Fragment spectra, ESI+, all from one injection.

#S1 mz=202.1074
(73.0290, 100)[C3H5O2+] (84.0813, 4) (130.0864, 50)[C6H12NO2+]
(156.1022, 3) (161.0826, 2) (202.1074, 47)[C9H16NO4+ (precursor)]
Call: Composition C9H16NO4+; not identified further. Likely class: Carboxylic acids and derivatives. Estimated probability 0.99. Retention time: 12.2 min.

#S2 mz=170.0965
(92.0500, 13)[C6H6N+] (93.0578, 12)[C6H7N+•] (105.8921, 1)
(114.1279, 4) (134.8314, 1) (153.0701, 1)[C12H9+]
(170.0965, 100)[C12H12N+ (precursor)]
Call: Composition C12H12N+; not identified further. Likely class: Benzene and substituted derivatives. Estimated probability 1.00. Retention time: 12.2 min.

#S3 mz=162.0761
(70.0658, 10)[C4H8N+] (73.0290, 100)[C3H5O2+] (116.0709, 33)[C5H10NO2+]
(144.0658, 1) (162.0764, 5)[C6H12NO4+ (precursor)]
Call: Composition C6H12NO4+; not identified further. Estimated probability 0.99. Retention time: 12.2 min.

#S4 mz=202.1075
(73.0290, 100)[C3H5O2+] (84.0814, 3) (130.0864, 44)[C6H12NO2+]
(156.1020, 2) (161.0821, 2) (202.1074, 42)[C9H16NO4+ (precursor)]
Call: Composition C9H16NO4+; not identified further. Likely class: Carboxylic acids and derivatives. Estimated probability 0.99. Retention time: 12.3 min.

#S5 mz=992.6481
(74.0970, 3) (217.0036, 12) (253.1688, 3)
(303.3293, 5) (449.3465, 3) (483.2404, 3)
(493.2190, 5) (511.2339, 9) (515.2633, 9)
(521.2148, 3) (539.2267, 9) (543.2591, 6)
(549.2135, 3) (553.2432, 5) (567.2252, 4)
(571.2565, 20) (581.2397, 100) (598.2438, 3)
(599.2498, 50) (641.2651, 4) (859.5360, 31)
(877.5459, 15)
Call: Not annotated. Retention time: 12.3 min.

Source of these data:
Source given for the study: environmental samples
Acquired on: Q Exactive HF
Preparation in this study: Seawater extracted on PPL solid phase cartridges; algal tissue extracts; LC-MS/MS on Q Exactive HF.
This injection: material: algal tissue extract; setting: kelp forest site 1
Project: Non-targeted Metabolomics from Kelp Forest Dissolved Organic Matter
